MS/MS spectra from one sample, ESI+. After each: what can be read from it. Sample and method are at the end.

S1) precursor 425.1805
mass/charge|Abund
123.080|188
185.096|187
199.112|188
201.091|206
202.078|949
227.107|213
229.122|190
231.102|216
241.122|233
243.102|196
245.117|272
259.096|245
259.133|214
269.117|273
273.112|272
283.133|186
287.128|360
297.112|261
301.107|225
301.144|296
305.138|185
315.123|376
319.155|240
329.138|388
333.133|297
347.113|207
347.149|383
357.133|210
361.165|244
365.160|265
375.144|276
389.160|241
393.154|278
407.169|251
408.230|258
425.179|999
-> C21H29O9+; most likely C21H28O9 as [M+H]+. No structure assigned. Estimated probability 0.88. Retention 6.1 min.
Peak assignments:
  185.096: C13H13O+
  199.112: C14H15O+
  201.091: C13H13O2+
  227.107: C15H15O2+
  229.122: C15H17O2+
  231.102: C14H15O3+
  241.122: C16H17O2+
  243.102: C15H15O3+
  245.117: C15H17O3+
  259.096: C15H15O4+
  259.133: C16H19O3+
  273.112: C16H17O4+
  283.133: C18H19O3+
  287.128: C17H19O4+
  297.112: C18H17O4+
  301.144: C18H21O4+
  305.138: C17H21O5+
  315.123: C18H19O5+
  319.155: C18H23O5+
  329.138: C19H21O5+
  333.133: C18H21O6+
  347.113: C18H19O7+
  347.149: C19H23O6+
  357.133: C20H21O6+
  361.165: C20H25O6+
  365.160: C19H25O7+
  375.144: C20H23O7+
  389.160: C21H25O7+
  393.154: C20H25O8+
  407.169: C21H27O8+
  425.179: C21H29O9+ (precursor)

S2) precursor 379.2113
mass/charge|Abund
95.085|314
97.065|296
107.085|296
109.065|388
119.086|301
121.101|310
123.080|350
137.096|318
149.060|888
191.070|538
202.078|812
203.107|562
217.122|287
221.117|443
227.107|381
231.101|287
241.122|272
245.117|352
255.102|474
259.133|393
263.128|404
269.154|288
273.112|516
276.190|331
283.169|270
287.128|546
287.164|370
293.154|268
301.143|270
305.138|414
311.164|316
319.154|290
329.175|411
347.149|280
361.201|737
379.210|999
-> C21H31O6+; most likely C21H30O6 as [M+H]+. No structure assigned. Estimated probability 0.89. Retention 8.1 min.
Peak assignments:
  95.085: C7H11+
  97.065: C6H9O+
  107.085: C8H11+
  109.065: C7H9O+
  119.086: C9H11+
  137.096: C9H13O+
  149.060: C9H9O2+
  191.070: C11H11O3+
  203.107: C13H15O2+
  217.122: C14H17O2+
  221.117: C13H17O3+
  231.101: C14H15O3+
  245.117: C15H17O3+
  259.133: C16H19O3+
  263.128: C15H19O4+
  269.154: C18H21O2+
  283.169: C19H23O2+
  287.164: C18H23O3+
  293.154: C20H21O2+
  301.143: C18H21O4+
  305.138: C17H21O5+
  311.164: C20H23O3+
  319.154: C18H23O5+
  329.175: C20H25O4+
  361.201: C21H29O5+
  379.210: C21H31O6+ (precursor)

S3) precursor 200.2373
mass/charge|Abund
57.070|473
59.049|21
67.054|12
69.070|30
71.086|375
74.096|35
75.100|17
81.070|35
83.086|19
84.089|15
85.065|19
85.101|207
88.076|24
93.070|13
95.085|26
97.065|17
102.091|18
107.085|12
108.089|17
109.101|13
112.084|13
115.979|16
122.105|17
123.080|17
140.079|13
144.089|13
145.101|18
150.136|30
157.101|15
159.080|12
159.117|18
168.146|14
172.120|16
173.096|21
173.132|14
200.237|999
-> Ion formula C13H30N+; adduct and structure open. Class: Organonitrogen compounds. Estimated probability 1.00. Retention 8.6 min.
Peak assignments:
  57.070: C4H9+
  69.070: C5H9+
  71.086: C5H11+
  74.096: C4H12N+
  83.086: C6H11+
  85.101: C6H13+
  200.237: C13H30N+ (precursor)

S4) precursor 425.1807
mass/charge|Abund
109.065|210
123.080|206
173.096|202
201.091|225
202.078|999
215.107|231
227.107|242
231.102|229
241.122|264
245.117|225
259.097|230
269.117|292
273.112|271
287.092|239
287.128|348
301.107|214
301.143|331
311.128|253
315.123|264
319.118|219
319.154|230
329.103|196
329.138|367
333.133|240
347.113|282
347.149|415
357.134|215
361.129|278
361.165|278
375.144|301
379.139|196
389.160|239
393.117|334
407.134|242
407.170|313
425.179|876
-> C21H29O9+; most likely C21H28O9 as [M+H]+. No structure assigned. Estimated probability 0.89. Retention 5.6 min.
Peak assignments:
  109.065: C7H9O+
  173.096: C12H13O+
  201.091: C13H13O2+
  215.107: C14H15O2+
  227.107: C15H15O2+
  231.102: C14H15O3+
  241.122: C16H17O2+
  245.117: C15H17O3+
  259.097: C15H15O4+
  273.112: C16H17O4+
  287.128: C17H19O4+
  301.143: C18H21O4+
  311.128: C19H19O4+
  315.123: C18H19O5+
  319.118: C17H19O6+
  319.154: C18H23O5+
  329.103: C18H17O6+
  329.138: C19H21O5+
  333.133: C18H21O6+
  347.113: C18H19O7+
  347.149: C19H23O6+
  357.134: C20H21O6+
  361.129: C19H21O7+
  361.165: C20H25O6+
  375.144: C20H23O7+
  379.139: C19H23O8+
  389.160: C21H25O7+
  407.170: C21H27O8+
  425.179: C21H29O9+ (precursor)

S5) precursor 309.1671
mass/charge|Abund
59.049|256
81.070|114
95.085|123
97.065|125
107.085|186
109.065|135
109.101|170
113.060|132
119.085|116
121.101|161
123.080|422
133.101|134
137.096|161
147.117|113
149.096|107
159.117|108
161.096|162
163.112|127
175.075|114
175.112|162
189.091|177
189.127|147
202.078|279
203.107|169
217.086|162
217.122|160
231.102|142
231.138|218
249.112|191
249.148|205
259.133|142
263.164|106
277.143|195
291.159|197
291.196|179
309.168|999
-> Ion formula C15H26NaO5+; adduct and structure open. This ion alone may not settle the call. Estimated probability 0.93. Retention 7.7 min.
Peak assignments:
  59.049: C3H7O+
  81.070: C6H9+
  95.085: C7H11+
  97.065: C6H9O+
  107.085: C8H11+
  109.065: C7H9O+
  109.101: C8H13+
  113.060: C6H9O2+
  119.085: C9H11+
  133.101: C10H13+
  137.096: C9H13O+
  147.117: C11H15+
  149.096: C10H13O+
  159.117: C12H15+
  161.096: C11H13O+
  163.112: C11H15O+
  175.112: C12H15O+
  189.091: C12H13O2+
  189.127: C13H17O+
  203.107: C13H15O2+
  217.122: C14H17O2+
  231.138: C15H19O2+
  249.148: C15H21O3+
  309.168: C15H26NaO5+ (precursor)

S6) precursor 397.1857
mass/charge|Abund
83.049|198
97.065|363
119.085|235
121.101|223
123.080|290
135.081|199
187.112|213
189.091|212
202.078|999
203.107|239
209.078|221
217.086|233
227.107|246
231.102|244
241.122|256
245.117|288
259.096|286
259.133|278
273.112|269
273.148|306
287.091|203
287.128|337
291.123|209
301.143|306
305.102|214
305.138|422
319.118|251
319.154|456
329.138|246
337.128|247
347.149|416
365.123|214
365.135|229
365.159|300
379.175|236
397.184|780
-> C20H29O8+; most likely C20H28O8 as [M+H]+. No structure assigned. Estimated probability 0.96. Retention 6.9 min.
Peak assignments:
  83.049: C5H7O+
  97.065: C6H9O+
  119.085: C9H11+
  135.081: C9H11O+
  187.112: C13H15O+
  189.091: C12H13O2+
  203.107: C13H15O2+
  217.086: C13H13O3+
  231.102: C14H15O3+
  245.117: C15H17O3+
  259.133: C16H19O3+
  273.148: C17H21O3+
  287.128: C17H19O4+
  291.123: C16H19O5+
  301.143: C18H21O4+
  305.138: C17H21O5+
  319.118: C17H19O6+
  319.154: C18H23O5+
  329.138: C19H21O5+
  337.128: C17H21O7+
  347.149: C19H23O6+
  365.159: C19H25O7+
  379.175: C20H27O7+
  397.184: C20H29O8+ (precursor)

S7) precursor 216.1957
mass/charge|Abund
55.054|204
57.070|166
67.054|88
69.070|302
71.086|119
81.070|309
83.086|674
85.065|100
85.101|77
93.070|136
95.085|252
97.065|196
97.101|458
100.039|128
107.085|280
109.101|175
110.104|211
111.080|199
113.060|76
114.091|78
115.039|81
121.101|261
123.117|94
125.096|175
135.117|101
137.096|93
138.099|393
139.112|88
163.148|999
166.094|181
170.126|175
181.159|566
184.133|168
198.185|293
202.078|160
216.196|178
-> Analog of 12-Hydroxy lauric acid (O=C(O)CCCCCCCCCCCO); mass difference -0.9840, +HN -O. (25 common, 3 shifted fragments) Likely C12H25NO2, observed as [M+H]+. Most simply O replaced by NH (such as acid to amide), position undetermined. The scaffold is a hypothesis. Retention 6.3 min.
Peak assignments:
  55.054: C4H7+
  57.070: C4H9+
  67.054: C5H7+
  69.070: C5H9+
  71.086: C5H11+
  81.070: C6H9+
  83.086: C6H11+
  85.065: C5H9O+
  85.101: C6H13+
  93.070: C7H9+
  95.085: C7H11+
  97.065: C6H9O+
  97.101: C7H13+
  107.085: C8H11+
  109.101: C8H13+
  111.080: C7H11O+
  114.091: C6H12NO+
  123.117: C9H15+
  135.117: C10H15+
  139.112: C9H15O+
  163.148: C12H19+
  181.159: C12H21O+
  198.185: C12H24NO+
  216.196: C12H26NO2+ (precursor)

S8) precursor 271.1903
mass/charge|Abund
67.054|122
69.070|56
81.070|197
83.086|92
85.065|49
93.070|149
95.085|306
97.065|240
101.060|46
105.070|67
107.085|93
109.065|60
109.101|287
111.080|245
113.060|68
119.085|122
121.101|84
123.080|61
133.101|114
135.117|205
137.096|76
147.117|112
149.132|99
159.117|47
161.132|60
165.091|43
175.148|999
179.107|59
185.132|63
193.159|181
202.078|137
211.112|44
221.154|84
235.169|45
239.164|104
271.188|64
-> Level 3: related to the [M+H-H2O]+ ion of 5-hydroxyculmorin, CC1(C)C(O)CCC2(C)C3C(O)CC2(C)C(O)C31, with +H2O2 (+34.0055 Da). (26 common, 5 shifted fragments) That gives C15H27O4+. The formula is firmer than the structure. Retention 8.1 min.
Peak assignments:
  67.054: C5H7+
  69.070: C5H9+
  81.070: C6H9+
  83.086: C6H11+
  85.065: C5H9O+
  93.070: C7H9+
  95.085: C7H11+
  97.065: C6H9O+
  101.060: C5H9O2+
  105.070: C8H9+
  107.085: C8H11+
  109.065: C7H9O+
  109.101: C8H13+
  111.080: C7H11O+
  113.060: C6H9O2+
  119.085: C9H11+
  133.101: C10H13+
  135.117: C10H15+
  137.096: C9H13O+
  147.117: C11H15+
  149.132: C11H17+
  159.117: C12H15+
  161.132: C12H17+
  175.148: C13H19+
  235.169: C15H23O2+
  271.188: C15H27O4+ (precursor)

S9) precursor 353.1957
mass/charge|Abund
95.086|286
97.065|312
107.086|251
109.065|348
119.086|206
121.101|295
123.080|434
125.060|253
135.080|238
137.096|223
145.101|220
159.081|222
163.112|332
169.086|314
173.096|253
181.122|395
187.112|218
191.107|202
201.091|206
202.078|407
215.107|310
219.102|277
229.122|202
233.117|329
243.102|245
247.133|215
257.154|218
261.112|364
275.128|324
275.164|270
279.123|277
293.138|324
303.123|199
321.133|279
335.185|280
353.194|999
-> Ion formula C19H29O6+; adduct and structure open. This ion alone may not settle the call. Estimated probability 0.92. Retention 7.6 min.
Peak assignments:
  95.086: C7H11+
  97.065: C6H9O+
  107.086: C8H11+
  109.065: C7H9O+
  119.086: C9H11+
  125.060: C7H9O2+
  135.080: C9H11O+
  137.096: C9H13O+
  145.101: C11H13+
  159.081: C11H11O+
  163.112: C11H15O+
  169.086: C9H13O3+
  173.096: C12H13O+
  181.122: C11H17O2+
  187.112: C13H15O+
  191.107: C12H15O2+
  219.102: C13H15O3+
  233.117: C14H17O3+
  247.133: C15H19O3+
  257.154: C17H21O2+
  275.128: C16H19O4+
  275.164: C17H23O3+
  279.123: C15H19O5+
  293.138: C16H21O5+
  335.185: C19H27O5+
  353.194: C19H29O6+ (precursor)

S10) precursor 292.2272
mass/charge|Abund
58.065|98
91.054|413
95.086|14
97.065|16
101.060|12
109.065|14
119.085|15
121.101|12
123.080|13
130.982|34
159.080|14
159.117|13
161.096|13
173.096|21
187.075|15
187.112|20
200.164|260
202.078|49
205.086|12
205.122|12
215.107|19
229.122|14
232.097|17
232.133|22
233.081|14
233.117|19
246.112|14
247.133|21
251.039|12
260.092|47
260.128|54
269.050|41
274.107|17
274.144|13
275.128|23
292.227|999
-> C18H30NO2+; most likely C18H30NO2 as [M]+. No structure assigned. Estimated probability 0.91. Retention 5.7 min.
Chance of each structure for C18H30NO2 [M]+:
  C[N+](C)(CCCCCCCCC(=O)O)Cc1ccccc1 (in silico), p=0.16
  none of these, p=0.84
Peak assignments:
  58.065: C3H8N+
  91.054: C7H7+
  200.164: C11H22NO2+
  292.227: C18H30NO2+ (precursor)

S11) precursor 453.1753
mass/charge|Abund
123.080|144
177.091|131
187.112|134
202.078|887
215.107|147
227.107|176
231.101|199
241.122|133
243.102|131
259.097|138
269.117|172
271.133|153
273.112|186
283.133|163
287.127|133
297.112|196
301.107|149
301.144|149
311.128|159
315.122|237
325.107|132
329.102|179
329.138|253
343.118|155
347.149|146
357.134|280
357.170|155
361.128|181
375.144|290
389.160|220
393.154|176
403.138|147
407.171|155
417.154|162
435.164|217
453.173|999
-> Ion formula C22H29O10+; adduct and structure open. Estimated probability 0.93. Retention 5.4 min.
Peak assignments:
  177.091: C11H13O2+
  187.112: C13H15O+
  215.107: C14H15O2+
  227.107: C15H15O2+
  231.101: C14H15O3+
  241.122: C16H17O2+
  243.102: C15H15O3+
  259.097: C15H15O4+
  269.117: C17H17O3+
  271.133: C17H19O3+
  273.112: C16H17O4+
  283.133: C18H19O3+
  287.127: C17H19O4+
  301.107: C17H17O5+
  301.144: C18H21O4+
  311.128: C19H19O4+
  315.122: C18H19O5+
  325.107: C19H17O5+
  329.138: C19H21O5+
  343.118: C19H19O6+
  347.149: C19H23O6+
  357.134: C20H21O6+
  357.170: C21H25O5+
  361.128: C19H21O7+
  375.144: C20H23O7+
  389.160: C21H25O7+
  393.154: C20H25O8+
  403.138: C21H23O8+
  407.171: C21H27O8+
  417.154: C22H25O8+
  435.164: C22H27O9+
  453.173: C22H29O10+ (precursor)

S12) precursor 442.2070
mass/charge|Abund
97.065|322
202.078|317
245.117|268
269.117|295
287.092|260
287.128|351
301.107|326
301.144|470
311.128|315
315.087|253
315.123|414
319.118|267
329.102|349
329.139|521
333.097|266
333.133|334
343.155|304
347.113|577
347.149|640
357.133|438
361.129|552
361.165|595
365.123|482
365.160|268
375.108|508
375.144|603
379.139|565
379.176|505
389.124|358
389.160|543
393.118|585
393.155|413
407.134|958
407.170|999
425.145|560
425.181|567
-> C21H32NO9+; most likely C21H28O9 as [M+NH4]+. No structure assigned. Estimated probability 0.97. Retention 5.5 min.
Peak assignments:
  97.065: C6H9O+
  245.117: C15H17O3+
  301.144: C18H21O4+
  311.128: C19H19O4+
  315.123: C18H19O5+
  329.102: C18H17O6+
  329.139: C19H21O5+
  333.133: C18H21O6+
  343.155: C20H23O5+
  347.113: C18H19O7+
  347.149: C19H23O6+
  357.133: C20H21O6+
  361.129: C19H21O7+
  361.165: C20H25O6+
  365.123: C18H21O8+
  365.160: C19H25O7+
  375.144: C20H23O7+
  379.139: C19H23O8+
  379.176: C20H27O7+
  389.160: C21H25O7+
  393.155: C20H25O8+
  407.170: C21H27O8+
  425.181: C21H29O9+

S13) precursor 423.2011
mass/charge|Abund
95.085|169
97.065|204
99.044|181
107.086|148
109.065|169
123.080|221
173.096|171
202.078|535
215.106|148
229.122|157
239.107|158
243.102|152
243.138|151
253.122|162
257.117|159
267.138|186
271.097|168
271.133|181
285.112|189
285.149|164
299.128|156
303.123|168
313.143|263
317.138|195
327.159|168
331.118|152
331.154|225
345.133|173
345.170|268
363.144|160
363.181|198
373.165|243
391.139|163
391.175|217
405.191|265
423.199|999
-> C22H31O8+; most likely C22H30O8 as [M+H]+. No structure assigned. Estimated probability 0.85. Retention 7.4 min.
Peak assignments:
  95.085: C7H11+
  97.065: C6H9O+
  99.044: C5H7O2+
  107.086: C8H11+
  109.065: C7H9O+
  173.096: C12H13O+
  215.106: C14H15O2+
  229.122: C15H17O2+
  243.102: C15H15O3+
  243.138: C16H19O2+
  257.117: C16H17O3+
  271.133: C17H19O3+
  285.149: C18H21O3+
  303.123: C17H19O5+
  313.143: C19H21O4+
  317.138: C18H21O5+
  327.159: C20H23O4+
  331.154: C19H23O5+
  345.133: C19H21O6+
  345.170: C20H25O5+
  363.144: C19H23O7+
  363.181: C20H27O6+
  373.165: C21H25O6+
  391.175: C21H27O7+
  405.191: C22H29O7+
  423.199: C22H31O8+ (precursor)

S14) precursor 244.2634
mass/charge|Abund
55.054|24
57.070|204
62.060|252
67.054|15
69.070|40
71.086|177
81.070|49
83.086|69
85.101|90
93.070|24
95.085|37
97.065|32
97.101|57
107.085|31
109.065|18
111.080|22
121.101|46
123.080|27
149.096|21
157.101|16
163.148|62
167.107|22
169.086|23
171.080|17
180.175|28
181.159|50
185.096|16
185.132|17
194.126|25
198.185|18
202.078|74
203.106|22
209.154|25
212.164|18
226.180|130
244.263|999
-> C15H34NO+; most likely C15H33NO as [M+H]+. No structure assigned. Estimated probability 0.92. Retention 8.1 min.
Chance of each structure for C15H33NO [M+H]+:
  2-(tridecan-2-ylamino)ethanol, CCCCCCCCCCCC(C)NCCO, p=0.15
  none of these, p=0.85
Peak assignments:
  55.054: C4H7+
  57.070: C4H9+
  62.060: C2H8NO+
  67.054: C5H7+
  69.070: C5H9+
  71.086: C5H11+
  81.070: C6H9+
  83.086: C6H11+
  85.101: C6H13+
  95.085: C7H11+
  97.101: C7H13+
  244.263: C15H34NO+ (precursor)

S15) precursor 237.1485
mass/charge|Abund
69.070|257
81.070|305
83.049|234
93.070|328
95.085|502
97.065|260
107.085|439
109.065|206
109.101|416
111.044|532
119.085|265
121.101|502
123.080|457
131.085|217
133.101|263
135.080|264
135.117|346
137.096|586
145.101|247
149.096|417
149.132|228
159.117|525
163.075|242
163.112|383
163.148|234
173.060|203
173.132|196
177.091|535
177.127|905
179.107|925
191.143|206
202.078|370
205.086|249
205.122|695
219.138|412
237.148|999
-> Level 3: related to the [M+H-2H2O]+ ion of Dihydroartemisinin, CC1CCC2C(C)C(O)OC3OC4(C)CCC1C32OO4, with -C (-12.0000 Da). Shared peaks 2, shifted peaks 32. Ion formula C14H21O3+. Treat the relationship as a lead only. Retention 8.2 min.
Peak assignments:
  69.070: C5H9+
  81.070: C6H9+
  83.049: C5H7O+
  93.070: C7H9+
  95.085: C7H11+
  97.065: C6H9O+
  107.085: C8H11+
  109.065: C7H9O+
  109.101: C8H13+
  119.085: C9H11+
  131.085: C10H11+
  133.101: C10H13+
  135.080: C9H11O+
  135.117: C10H15+
  137.096: C9H13O+
  145.101: C11H13+
  149.096: C10H13O+
  149.132: C11H17+
  159.117: C12H15+
  163.112: C11H15O+
  163.148: C12H19+
  173.132: C13H17+
  177.127: C12H17O+
  179.107: C11H15O2+
  191.143: C13H19O+
  219.138: C14H19O2+
  237.148: C14H21O3+ (precursor)

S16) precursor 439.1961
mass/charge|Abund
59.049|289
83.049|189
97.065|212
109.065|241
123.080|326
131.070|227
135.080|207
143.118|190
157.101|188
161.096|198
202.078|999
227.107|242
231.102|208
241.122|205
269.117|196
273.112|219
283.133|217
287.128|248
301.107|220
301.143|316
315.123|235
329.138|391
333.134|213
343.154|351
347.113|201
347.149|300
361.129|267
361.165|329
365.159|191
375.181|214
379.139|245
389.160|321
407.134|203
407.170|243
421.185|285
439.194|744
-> C22H31O9+; most likely C22H30O9 as [M+H]+. No structure assigned. Estimated probability 0.77. Retention 6.6 min.
Peak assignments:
  59.049: C3H7O+
  83.049: C5H7O+
  97.065: C6H9O+
  109.065: C7H9O+
  131.070: C6H11O3+
  135.080: C9H11O+
  157.101: C12H13+
  161.096: C11H13O+
  227.107: C15H15O2+
  231.102: C14H15O3+
  241.122: C16H17O2+
  273.112: C16H17O4+
  287.128: C17H19O4+
  301.143: C18H21O4+
  329.138: C19H21O5+
  333.134: C18H21O6+
  343.154: C20H23O5+
  347.149: C19H23O6+
  361.129: C19H21O7+
  361.165: C20H25O6+
  365.159: C19H25O7+
  375.181: C21H27O6+
  379.139: C19H23O8+
  389.160: C21H25O7+
  407.170: C21H27O8+
  421.185: C22H29O8+
  439.194: C22H31O9+ (precursor)

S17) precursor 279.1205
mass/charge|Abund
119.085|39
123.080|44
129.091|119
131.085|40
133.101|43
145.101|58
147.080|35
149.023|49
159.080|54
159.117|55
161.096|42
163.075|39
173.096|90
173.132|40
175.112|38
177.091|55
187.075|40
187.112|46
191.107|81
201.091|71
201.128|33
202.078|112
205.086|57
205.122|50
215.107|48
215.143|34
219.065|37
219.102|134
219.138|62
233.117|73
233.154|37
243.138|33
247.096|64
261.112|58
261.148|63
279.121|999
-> Ion formula C13H20NaO5+; adduct and structure open. This ion alone may not settle the call. Estimated probability 0.96. Retention 5.8 min.
Peak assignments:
  119.085: C9H11+
  129.091: C7H13O2+
  131.085: C10H11+
  133.101: C10H13+
  145.101: C11H13+
  147.080: C10H11O+
  149.023: C8H5O3+
  159.080: C11H11O+
  159.117: C12H15+
  161.096: C11H13O+
  163.075: C10H11O2+
  173.096: C12H13O+
  175.112: C12H15O+
  177.091: C11H13O2+
  187.075: C12H11O2+
  187.112: C13H15O+
  191.107: C12H15O2+
  201.091: C13H13O2+
  205.086: C12H13O3+
  205.122: C13H17O2+
  219.102: C13H15O3+
  279.121: C13H20NaO5+ (precursor)

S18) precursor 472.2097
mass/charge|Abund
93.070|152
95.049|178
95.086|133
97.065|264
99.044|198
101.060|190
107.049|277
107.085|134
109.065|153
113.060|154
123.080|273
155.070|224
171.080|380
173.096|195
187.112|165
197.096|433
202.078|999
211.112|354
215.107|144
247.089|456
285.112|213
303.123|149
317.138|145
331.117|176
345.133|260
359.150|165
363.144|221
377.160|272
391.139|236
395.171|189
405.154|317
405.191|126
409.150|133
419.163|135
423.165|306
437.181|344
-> Ion formula C23H35ClNO7+; adduct and structure open. Estimated probability 0.91. Retention 7.1 min.
Peak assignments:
  93.070: C7H9+
  95.049: C6H7O+
  95.086: C7H11+
  97.065: C6H9O+
  99.044: C5H7O2+
  101.060: C5H9O2+
  107.049: C7H7O+
  107.085: C8H11+
  109.065: C7H9O+
  113.060: C6H9O2+
  155.070: C8H11O3+
  171.080: C12H11O+
  173.096: C12H13O+
  187.112: C13H15O+
  197.096: C14H13O+
  211.112: C15H15O+
  215.107: C14H15O2+
  247.089: C15H16ClO+
  285.112: C14H20ClNO3+•
  303.123: C14H22ClNO4+•
  317.138: C15H24ClNO4+•
  331.117: C15H22ClNO5+•
  345.133: C16H24ClNO5+•
  359.150: C17H26ClNO5+•
  363.144: C16H26ClNO6+•
  377.160: C17H28ClNO6+•
  391.139: C17H26ClNO7+•
  405.154: C18H28ClNO7+•
  405.191: C19H32ClNO6+•
  419.163: C23H28ClO5+

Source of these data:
Source given for the study: environmental samples
Study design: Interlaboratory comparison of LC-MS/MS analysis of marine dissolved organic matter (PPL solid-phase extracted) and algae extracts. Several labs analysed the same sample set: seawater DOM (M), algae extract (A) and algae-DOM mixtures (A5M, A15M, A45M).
Sample metadata: extract: PPL solid-phase extraction; material: marine dissolved organic matter, PPL extract; method: laboratory 19
Dataset: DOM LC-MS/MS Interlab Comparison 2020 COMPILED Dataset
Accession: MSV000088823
